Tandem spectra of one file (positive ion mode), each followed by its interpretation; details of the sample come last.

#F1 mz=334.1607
# ++ (5–20 %)
60.045 [C2H6NO+], 84.045 [C4H6NO+], 84.081 [C5H10N+], 87.055 [C3H7N2O+], 118.087 [C5H12NO2+], 126.056 [C6H8NO2+], 129.066 [C5H9N2O2+], 148.134 [C7H18NO2+ (loss of C6H6N2O5)], 150.059, 215.139 [C10H19N2O3+ (loss of C3H5NO4)]
# +++ (20–50 %)
70.066 [C4H8N+], 72.081 [C4H10N+], 74.060 [C3H8NO+], 101.071 [C4H9N2O+], 171.077 [C7H11N2O3+ (loss of C6H13NO4)], 189.088 [C7H13N2O4+ (loss of C6H11NO3)], 201.124 [C9H17N2O3+ (loss of C4H7NO4)], 217.082 [C8H13N2O5+ (loss of C5H11NO2)], 290.160
# ++++ (> 50 %)
86.097 [C5H12N+], 173.129 [C8H17N2O2+ (loss of C5H7NO5)], 187.145 [C9H19N2O2+ (loss of C4H5NO5)]
Interpretation: Likely formula C13H23N3O7 ([M+H]+, ion C13H24N3O7+). (p = 0.99). Eluted at 0.5 min.

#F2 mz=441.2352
# + (≤ 5 %)
71.069, 84.045, 185.166, 209.093
# ++ (5–20 %)
72.081 [C4H10N+], 86.097 [C5H12N+], 170.137, 213.124 [C10H17N2O3+], 228.106, 245.114 [C10H17N2O5+ (loss of C10H16N2O2)], 441.235 [precursor]
# +++ (20–50 %)
116.071 [C5H10NO2+], 197.129 [C10H17N2O2+], 230.114 [C9H16N3O4+], 326.172 [C15H24N3O5+ (loss of C5H9NO2)]
# ++++ (> 50 %)
70.066 [C4H8N+], 169.134 [C9H17N2O+], 227.103 [C10H15N2O4+]
Interpretation: Likely formula C20H32N4O7 ([M+H]+, ion C20H33N4O7+). Class: Polypeptides. (p = 0.97). Eluted at 1.1 min.
Possible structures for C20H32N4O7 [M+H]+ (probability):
CC(C)C(NC(=O)C1CCCN1)C(=O)NC(CCC(=O)O)C(=O)N1CCCC1C(=O)O (in silico) 22%
other 78%

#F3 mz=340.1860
# + (≤ 5 %)
84.044 [C4H6NO+], 116.071 [C5H10NO2+], 142.123 [C8H16NO+ (loss of C6H11N2NaO4)], 197.090 [C7H14N2NaO3+ (loss of C7H13NO2)]
# ++ (5–20 %)
120.081 [C8H10N+], 129.103 [C6H13N2O+], 142.048 [C4H9NNaO3+ (loss of C10H18N2O2)], 143.119 [C7H15N2O+ (loss of C7H12NNaO4)], 147.113 [C6H15N2O2+ (loss of C8H12NNaO3)], 152.032 [C5H7NNaO3+ (loss of C9H20N2O2)], 156.077 [C6H10N3O2+ (loss of C8H17NaO3)], 157.134 [C8H17N2O+ (loss of C6H10NNaO4)], 223.105 [C9H16N2NaO3+ (loss of C5H11NO2)], 242.120
# +++ (20–50 %)
72.081 [C4H10N+], 84.081 [C5H10N+], 110.072 [C5H8N3+], 136.076 [C8H10NO+]
# ++++ (> 50 %)
70.066 [C4H8N+], 86.097 [C5H12N+], 241.116 [C9H18N2NaO4+ (loss of C5H9NO)], 340.185 [precursor]
Interpretation: Likely formula C14H27N3O5 ([M+Na]+, ion C14H27N3NaO5+). (p = 0.92). Eluted at 1.4 min.

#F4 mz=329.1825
# + (≤ 5 %)
156.077 [C6H10N3O2+ (loss of C8H15NO3)], 211.145 [C11H19N2O2+ (loss of C3H6N2O3)], 242.151 [C11H20N3O3+ (loss of C3H5NO2)], 284.048
# ++ (5–20 %)
84.081 [C5H10N+], 110.072 [C5H8N3+], 127.087 [C6H11N2O+], 129.103 [C6H13N2O+], 141.103 [C7H13N2O+ (loss of C7H12N2O4)], 169.098 [C8H13N2O2+ (loss of C6H12N2O3)], 183.150 [C10H19N2O+ (loss of C4H6N2O4)], 185.093 [C8H13N2O3+ (loss of C6H12N2O2)], 213.088 [C9H13N2O4+ (loss of C5H12N2O)], 214.119 [C9H16N3O3+ (loss of C5H9NO2)], 215.139 [C10H19N2O3+ (loss of C4H6N2O2)], 225.124 [C11H17N2O3+ (loss of C3H8N2O2)], 266.037
# +++ (20–50 %)
72.081 [C4H10N+], 86.097 [C5H12N+], 116.071 [C5H10NO2+], 186.124 [C8H16N3O2+ (loss of C6H9NO3)]
# ++++ (> 50 %)
70.066 [C4H8N+]
Interpretation: Likely formula C14H24N4O5 ([M+H]+, ion C14H25N4O5+). (p = 0.99). Eluted at 0.6 min.
Possible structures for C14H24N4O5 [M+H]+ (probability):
Asn-Val-Pro, CC(C)C(NC(=O)C(N)CC(N)=O)C(=O)N1CCCC1C(=O)O 48%
other 52%

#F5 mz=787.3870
# + (≤ 5 %)
259.094, 460.215
# ++ (5–20 %)
72.081 [C4H10N+], 86.097 [C5H12N+], 102.055 [C4H8NO2+], 126.055 [C6H8NO2+], 133.061 [C4H9N2O3+], 154.050 [C7H8NO3+], 171.077 [C7H11N2O3+], 197.129 [C10H17N2O2+], 213.088 [C9H13N2O4+], 215.140 [C10H19N2O3+], 231.118, 243.134 [C11H19N2O4+], 329.183, 347.128, 459.209
# +++ (20–50 %)
189.088 [C7H13N2O4+], 346.125
# ++++ (> 50 %)
70.066 [C4H8N+], 217.082 [C8H13N2O5+], 230.114 [C9H16N3O4+]
Interpretation: Likely formula C33H54N8O14 ([M+H]+, ion C33H55N8O14+). (p = 0.93). Eluted at 1.9 min.
Possible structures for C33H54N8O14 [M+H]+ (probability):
CCC(C)C(NC(=O)C(CCC(=O)O)NC(=O)C(CCC(=O)O)NC(=O)C(N)CO)C(=O)NC(C(=O)N1CCCC1C(=O)NC(CC(N)=O)C(=O)O)C(C)C (in silico) 11%
other 89%

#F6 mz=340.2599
# + (≤ 5 %)
84.081 [C5H10N+], 185.166 [C10H21N2O+ (loss of C8H13NO2)]
# ++ (5–20 %)
69.070 [C5H9+], 96.081 [C6H10N+], 110.072 [C5H8N3+], 113.108 [C6H13N2+], 114.092 [C6H12NO+], 119.050 [C8H7O+], 120.081 [C8H10N+], 156.077 [C6H10N3O2+ (loss of C12H24O)], 295.078, 323.253
# +++ (20–50 %)
70.066 [C4H8N+], 72.081 [C4H10N+], 116.071 [C5H10NO2+], 136.076 [C8H10NO+], 199.182 [C11H23N2O+ (loss of C7H11NO2)], 209.166 [C12H21N2O+ (loss of C6H13NO2)], 227.176 [C12H23N2O2+ (loss of C6H11NO)]
# ++++ (> 50 %)
86.097 [C5H12N+], 322.250 [C18H32N3O2+ (loss of H2O)], 340.260 [precursor]
Interpretation: Ion formula probably C18H34N3O3+. (p = 0.87). Eluted at 2.0 min.
Possible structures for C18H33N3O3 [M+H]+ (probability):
O=C1CCCCCNC(=O)CCCCCNC(=O)CCCCCN1 38%
other 62%

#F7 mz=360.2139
# + (≤ 5 %)
69.070, 84.045 [C4H6NO+], 116.071 [C5H10NO2+], 118.087 [C5H12NO2+], 185.166 [C10H21N2O+ (loss of C6H9NO5)], 228.135, 231.171
# ++ (5–20 %)
70.066 [C4H8N+], 87.100, 102.055 [C4H8NO2+], 183.114 [C9H15N2O2+ (loss of C7H15NO4)], 229.119 [C10H17N2O4+ (loss of C6H13NO2)]
# +++ (20–50 %)
72.081 [C4H10N+], 215.140 [C10H19N2O3+ (loss of C6H11NO3)], 243.135 [C11H19N2O4+ (loss of C5H11NO2)]
# ++++ (> 50 %)
86.097 [C5H12N+]
Interpretation: Likely formula C16H29N3O6 ([M+H]+, ion C16H30N3O6+). (p = 0.99). Eluted at 1.9 min.
Possible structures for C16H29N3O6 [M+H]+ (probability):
Ile-Glu-Val, CCC(C)C(N)C(=O)NC(CCC(=O)O)C(=O)NC(C(=O)O)C(C)C 43%
Leu-Glu-Val, CC(C)CC(N)C(=O)NC(CCC(=O)O)C(=O)NC(C(=O)O)C(C)C 9%
other 48%

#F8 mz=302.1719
# ++ (5–20 %)
60.045 [C2H6NO+], 84.081 [C5H10N+], 118.087 [C5H12NO2+ (loss of C8H12N2O3)], 133.061 [C4H9N2O3+ (loss of C9H15NO2)], 159.113 [C7H15N2O2+ (loss of C6H9NO3)], 166.087 [C9H12NO2+ (loss of C4H12N2O3)], 171.113 [C8H15N2O2+ (loss of C5H9NO3)], 172.953, 302.171 [precursor]
# +++ (20–50 %)
72.081 [C4H10N+], 110.072 [C5H8N3+ (loss of C8H16O5)], 116.071 [C5H10NO2+ (loss of C8H14N2O3)], 120.081 [C8H10N+ (loss of C5H14N2O5)], 137.046, 143.118 [C7H15N2O+ (loss of C6H9NO4)], 157.134 [C8H17N2O+ (loss of C5H7NO4)], 185.093 [C8H13N2O3+ (loss of C5H11NO2)], 187.145 [C9H19N2O2+ (loss of C4H5NO3)]
# ++++ (> 50 %)
70.066 [C4H8N+], 86.097 [C5H12N+], 157.097 [C7H13N2O2+ (loss of C6H11NO3)], 215.139 [C10H19N2O3+ (loss of C3H5NO2)]
Interpretation: Likely formula C13H23N3O5 ([M+H]+, ion C13H24N3O5+). (p = 0.94). Eluted at 0.5 min.
Possible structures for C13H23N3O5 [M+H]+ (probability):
Ser-Pro-Val, CC(C)C(NC(=O)C1CCCN1C(=O)C(N)CO)C(=O)O 15%
Ser-Val-Pro, CC(C)C(NC(=O)C(N)CO)C(=O)N1CCCC1C(=O)O 10%
Pro-Ser-Val, CC(C)C(NC(=O)C(CO)NC(=O)C1CCCN1)C(=O)O 7%
other 68%

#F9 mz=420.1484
# + (≤ 5 %)
70.065 [C4H8N+], 72.081 [C4H10N+], 84.045 [C4H6NO+], 84.081 [C5H10N+], 86.097 [C5H12N+], 104.107 [C5H14NO+], 110.072, 129.103, 130.087 [C6H12NO2+], 132.103 [C6H14NO2+], 147.113, 176.066, 182.082 [C9H12NO3+], 199.991, 203.053 [C6H12NaO6+], 259.099, 263.092 [C14H15O5+ (loss of CH12NNaO6)], 288.076, 306.994, 308.018
# ++ (5–20 %)
258.095 [C9H17NNaO6+ (loss of C6H10O5)]
# ++++ (> 50 %)
420.148 [precursor]
Interpretation: Likely formula C15H27NO11 ([M+Na]+, ion C15H27NNaO11+). (p = 0.93). Eluted at 0.4 min.
Possible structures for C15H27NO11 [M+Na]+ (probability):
COC1OC(CO)C(O)C(OC2OC(CO)C(O)C(O)C2O)C1NC(C)=O 14%
beta-Galp-(1->4)-GlcpNAc-OMe, COC1OC(CO)C(OC2OC(CO)C(O)C(O)C2O)C(O)C1NC(C)=O 4%
other 82%

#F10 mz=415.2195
# + (≤ 5 %)
71.069, 84.045 [C4H6NO+], 116.071 [C5H10NO2+], 129.103 [C6H13N2O+], 187.109 [C8H15N2O3+], 215.139 [C10H19N2O3+], 217.119 [C9H17N2O4+ (loss of C9H14N2O3)], 300.156 [C13H22N3O5+ (loss of C5H9NO2)]
# ++ (5–20 %)
72.081 [C4H10N+], 102.055 [C4H8NO2+], 127.087 [C6H11N2O+], 132.102 [C6H14NO2+], 187.072 [C7H11N2O4+], 197.130 [C10H17N2O2+], 203.104 [C8H15N2O4+], 231.098 [C9H15N2O5+ (loss of C9H16N2O2)], 243.134 [C11H19N2O4+ (loss of C7H12N2O3)], 284.125 [C12H18N3O5+ (loss of C6H13NO2)], 415.219 [precursor]
# +++ (20–50 %)
86.097 [C5H12N+], 155.082 [C7H11N2O2+]
# ++++ (> 50 %)
70.066 [C4H8N+]
Interpretation: Likely formula C18H30N4O7 ([M+H]+, ion C18H31N4O7+). (p = 1.00). Eluted at 1.4 min.
Possible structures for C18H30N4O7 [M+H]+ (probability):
CCC(C)C(NC(=O)C(CCC(=O)O)NC(=O)CNC(=O)C1CCCN1)C(=O)O (in silico) 10%
CC(C)CC(NC(=O)C(CCC(=O)O)NC(=O)CNC(=O)C1CCCN1)C(=O)O (in silico) 9%
other 81%

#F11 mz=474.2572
# ++ (5–20 %)
70.066 [C4H8N+], 84.045 [C4H6NO+], 87.056 [C3H7N2O+], 102.055 [C4H8NO2+], 129.103 [C6H13N2O+], 132.103 [C6H14NO2+], 148.061 [C5H10NO4+], 169.098 [C8H13N2O2+], 197.093 [C9H13N2O3+], 197.130 [C10H17N2O2+], 199.182 [C11H23N2O+], 201.124 [C9H17N2O3+], 226.082 [C9H12N3O4+], 229.119 [C10H17N2O4+], 244.093 [C9H14N3O5+], 246.145 [C10H20N3O4+], 249.109 [C9H17N2O6+], 343.162 [C14H23N4O6+ (loss of C6H13NO2)]
# +++ (20–50 %)
214.119 [C9H16N3O3+], 243.134 [C11H19N2O4+]
# ++++ (> 50 %)
72.081 [C4H10N+], 86.097 [C5H12N+]
Interpretation: Likely formula C20H35N5O8 ([M+H]+, ion C20H36N5O8+). (p = 0.96). Eluted at 1.7 min.

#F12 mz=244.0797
# + (≤ 5 %)
72.081 [C4H10N+ (loss of C4H5NaO6)], 84.081 [C5H10N+ (loss of C3H5NaO6)], 105.111, 116.071 [C5H10NO2+ (loss of C3H5NaO4)], 118.087 [C5H12NO2+ (loss of C3H3NaO4)], 120.066 [C4H10NO3+ (loss of C4H5NaO3)], 124.038, 143.032, 227.103
# ++ (5–20 %)
70.066 [C4H8N+ (loss of C4H7NaO6)], 112.051, 181.980, 199.991, 203.054 [C6H12NaO6+ (loss of C2H3N)], 226.069 [C8H13NNaO5+ (loss of H2O)]
# ++++ (> 50 %)
104.107 [C5H14NO+ (loss of C3HNaO5)], 244.080 [precursor]
Interpretation: Likely formula C8H15NO6 ([M+Na]+, ion C8H15NNaO6+). (p = 0.99). Eluted at 0.3 min.
Possible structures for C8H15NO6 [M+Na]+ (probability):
N-Acetyl-D-Mannosamine, CC(=O)NC(C=O)C(O)C(O)C(O)CO 26%
N-acetylglucosamine, CC(=O)NC1C(O)OC(CO)C(O)C1O 22%
other 52%

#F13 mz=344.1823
# + (≤ 5 %)
73.085, 133.061 [C4H9N2O3+], 166.087 [C9H12NO2+ (loss of C6H14N2O4)], 183.114 [C9H15N2O2+ (loss of C6H11NO4)]
# ++ (5–20 %)
84.045 [C4H6NO+], 102.055 [C4H8NO2+], 117.074, 118.087 [C5H12NO2+], 120.081 [C8H10N+], 129.103 [C6H13N2O+], 181.098 [C9H13N2O2+ (loss of C6H13NO4)], 187.108 [C8H15N2O3+ (loss of C7H11NO3)], 209.093 [C10H13N2O3+ (loss of C5H13NO3)], 213.161 [C11H21N2O2+ (loss of C4H5NO4)], 227.103 [C10H15N2O4+ (loss of C5H11NO2)]
# +++ (20–50 %)
70.066 [C4H8N+], 86.097 [C5H12N+], 185.166 [C10H21N2O+ (loss of C5H5NO5)], 201.124 [C9H17N2O3+ (loss of C6H9NO3)], 229.119 [C10H17N2O4+ (loss of C5H9NO2)]
# ++++ (> 50 %)
72.081 [C4H10N+], 116.071 [C5H10NO2+]
Interpretation: Likely formula C15H25N3O6 ([M+H]+, ion C15H26N3O6+). (p = 0.96). Eluted at 0.5 min.
Possible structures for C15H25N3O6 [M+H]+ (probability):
Val-Glu-Pro, CC(C)C(N)C(=O)NC(CCC(=O)O)C(=O)N1CCCC1C(=O)O 38%
Glu-Val-Pro, CC(C)C(NC(=O)C(N)CCC(=O)O)C(=O)N1CCCC1C(=O)O 11%
other 51%

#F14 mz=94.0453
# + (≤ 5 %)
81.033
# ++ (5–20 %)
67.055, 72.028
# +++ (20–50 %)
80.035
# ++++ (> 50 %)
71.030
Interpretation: Not annotated. Eluted at 1.0 min.

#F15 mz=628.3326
# + (≤ 5 %)
318.167 [C13H24N3O6+]
# ++ (5–20 %)
72.081 [C4H10N+], 86.097 [C5H12N+], 102.055 [C4H8NO2+], 127.087 [C6H11N2O+], 132.103 [C6H14NO2+], 141.103 [C7H13N2O+], 159.077 [C6H11N2O3+], 169.097 [C8H13N2O2+], 187.072, 197.129 [C10H17N2O2+], 214.119 [C9H16N3O3+], 243.135 [C11H19N2O4+], 256.130 [C11H18N3O4+], 285.128, 302.136, 416.223
# +++ (20–50 %)
186.125 [C8H16N3O2+], 284.125 [C12H18N3O5+]
# ++++ (> 50 %)
70.066 [C4H8N+], 155.082 [C7H11N2O2+], 415.220 [C18H31N4O7+]
Interpretation: Likely formula C27H45N7O10 ([M+H]+, ion C27H46N7O10+). Class: Carboxylic acids and derivatives. (p = 0.93). Eluted at 2.1 min.

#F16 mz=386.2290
# + (≤ 5 %)
74.060 [C3H8NO+], 83.061 [C4H7N2+], 84.045 [C4H6NO+], 136.076 [C8H10NO+], 175.120, 230.158, 341.227
# ++ (5–20 %)
72.081 [C4H10N+], 84.081 [C5H10N+], 95.061 [C5H7N2+], 112.087 [C5H10N3+], 116.071 [C5H10NO2+], 129.103 [C6H13N2O+], 143.118 [C7H15N2O+], 156.077 [C6H10N3O2+], 217.119 [C9H17N2O4+ (loss of C9H15NO2)]
# +++ (20–50 %)
70.066 [C4H8N+], 86.097 [C5H12N+], 110.072 [C5H8N3+], 229.155 [C11H21N2O3+ (loss of C7H11NO3)], 340.224 [C17H30N3O4+ (loss of CH2O2)]
# ++++ (> 50 %)
386.229 [precursor]
Interpretation: Ion formula probably C18H32N3O6+. (p = 0.74). Eluted at 1.6 min.

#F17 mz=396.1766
# + (≤ 5 %)
121.085, 213.087 [C9H13N2O4+ (loss of C9H13NO3)], 262.072 [C13H12NO5+ (loss of C5H14N2O2)]
# ++ (5–20 %)
55.055 [C4H7+], 70.066 [C4H8N+], 102.055 [C4H8NO2+], 120.066 [C4H10NO3+], 137.079, 165.055 [C9H9O3+], 249.124 [C13H17N2O3+ (loss of C5H9NO4)], 249.160 [C14H21N2O2+ (loss of C4H5NO5)], 251.103 [C12H15N2O4+ (loss of C6H11NO3)], 277.119 [C14H17N2O4+ (loss of C4H9NO3)], 297.109 [C13H17N2O6+ (loss of C5H9NO)]
# +++ (20–50 %)
86.097 [C5H12N+], 120.081 [C8H10N+], 136.076 [C8H10NO+], 169.098 [C8H13N2O2+], 182.082 [C9H12NO3+], 187.108 [C8H15N2O3+], 215.103 [C9H15N2O4+ (loss of C9H11NO3)]
# ++++ (> 50 %)
72.081 [C4H10N+]
Interpretation: Likely formula C18H25N3O7 ([M+H]+, ion C18H26N3O7+). (p = 0.99). Eluted at 1.4 min.
Possible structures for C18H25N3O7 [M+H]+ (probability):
Val-Asp-Tyr, CC(C)C(N)C(=O)NC(CC(=O)O)C(=O)NC(Cc1ccc(O)cc1)C(=O)O 49%
other 51%

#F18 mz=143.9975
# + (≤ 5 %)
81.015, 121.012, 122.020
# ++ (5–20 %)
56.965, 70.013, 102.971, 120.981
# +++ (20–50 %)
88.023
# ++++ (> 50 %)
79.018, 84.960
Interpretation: Unassigned. Eluted at 0.4 min.

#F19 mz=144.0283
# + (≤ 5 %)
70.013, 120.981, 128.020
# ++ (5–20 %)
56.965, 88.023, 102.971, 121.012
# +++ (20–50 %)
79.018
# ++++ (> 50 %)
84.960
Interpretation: Unknown. Eluted at 0.3 min.

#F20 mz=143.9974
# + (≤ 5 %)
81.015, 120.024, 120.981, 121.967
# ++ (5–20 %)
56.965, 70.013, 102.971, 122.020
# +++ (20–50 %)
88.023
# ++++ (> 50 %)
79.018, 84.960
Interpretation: Unknown. Eluted at 1.2 min.

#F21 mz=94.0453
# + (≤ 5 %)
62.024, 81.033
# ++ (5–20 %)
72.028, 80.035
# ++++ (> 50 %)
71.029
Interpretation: No annotation. Eluted at 0.7 min.

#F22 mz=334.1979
# ++ (5–20 %)
72.081 [C4H10N+], 84.045 [C4H6NO+], 116.071 [C5H10NO2+], 132.103 [C6H14NO2+], 144.081 [C10H10N+ (loss of C4H18N2O6)], 156.077 [C6H10N3O2+ (loss of C8H18O4)], 170.061 [C11H8NO+ (loss of C3H20N2O5)], 203.083 [C11H11N2O2+ (loss of C3H17NO4)], 233.150 [C10H21N2O4+ (loss of C4H7NO2)]
# +++ (20–50 %)
74.060 [C3H8NO+], 110.072 [C5H8N3+], 130.066 [C9H8N+], 157.098 [C7H13N2O2+ (loss of C7H15NO4)], 203.104 [C8H15N2O4+ (loss of C6H13NO2)], 272.161 [C12H22N3O4+ (loss of C2H6O2)], 317.114
# ++++ (> 50 %)
86.097 [C5H12N+], 130.087 [C6H12NO2+], 159.092 [C10H11N2+ (loss of C4H17NO6)], 175.087 [C10H11N2O+ (loss of C4H17NO5)], 175.108 [C7H15N2O3+ (loss of C7H13NO3)], 221.093 [C11H13N2O3+ (loss of C3H15NO3)]
Interpretation: Composition C14H28N3O6+; not identified further. (p = 0.99). Eluted at 1.1 min.

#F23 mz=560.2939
# + (≤ 5 %)
74.060 [C3H8NO+], 140.071, 199.109, 232.102, 330.203 [C15H28N3O5+], 344.182
# ++ (5–20 %)
72.081 [C4H10N+], 218.123
# +++ (20–50 %)
86.097 [C5H12N+], 203.104 [C8H15N2O4+], 231.098 [C9H15N2O5+]
# ++++ (> 50 %)
70.066 [C4H8N+], 217.119 [C9H17N2O4+]
Interpretation: Likely formula C24H41N5O10 ([M+H]+, ion C24H42N5O10+). (p = 0.98). Eluted at 1.9 min.
Possible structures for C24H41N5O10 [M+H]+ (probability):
CCC(C)C(NC(=O)C(CCC(=O)O)NC(=O)C(N)C(C)O)C(=O)N1CCCC1C(=O)NC(C(=O)O)C(C)O (in silico) 20%
other 80%

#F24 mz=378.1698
# + (≤ 5 %)
104.053, 110.072 [C5H8N3+], 183.113, 202.128, 230.122, 247.145 [C14H19N2O2+ (loss of CH9NO4S)], 281.113 [C13H17N2O5+ (loss of C2H11NOS)]
# ++ (5–20 %)
70.066 [C4H8N+], 84.045 [C4H6NO+], 86.097 [C5H12N+], 102.055 [C4H8NO2+], 150.059 [C5H12NO2S+], 167.082 [C8H11N2O2+], 213.087 [C9H13N2O4+ (loss of C6H15NO2S)], 219.149 [C13H19N2O+ (loss of C2H9NO5S)], 261.091 [C10H17N2O4S+ (loss of C5H11NO2)]
# +++ (20–50 %)
120.081 [C8H10N+], 201.124 [C9H17N2O3+ (loss of C6H11NO3S)], 229.119 [C10H17N2O4+ (loss of C5H11NO2S)]
# ++++ (> 50 %)
72.081 [C4H10N+]
Interpretation: Likely formula C15H27N3O6S ([M+H]+, ion C15H28N3O6S+). Class: Polypeptides. (p = 0.99). Eluted at 1.4 min.
Possible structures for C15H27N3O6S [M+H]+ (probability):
Val-Glu-Met, CSCCC(NC(=O)C(CCC(=O)O)NC(=O)C(N)C(C)C)C(=O)O 50%
other 50%

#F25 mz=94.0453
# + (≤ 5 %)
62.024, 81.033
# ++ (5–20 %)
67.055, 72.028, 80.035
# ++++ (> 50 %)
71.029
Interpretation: Unknown. Eluted at 1.2 min.

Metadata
Species: Mus musculus
MS platform: Q-Exactive
Study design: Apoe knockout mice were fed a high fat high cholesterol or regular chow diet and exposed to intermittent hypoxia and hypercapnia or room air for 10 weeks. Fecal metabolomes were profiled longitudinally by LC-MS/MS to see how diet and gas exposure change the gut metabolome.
Material: feces
Genotype: Apoe knockout
Study: ApoEKO IHC mousegut
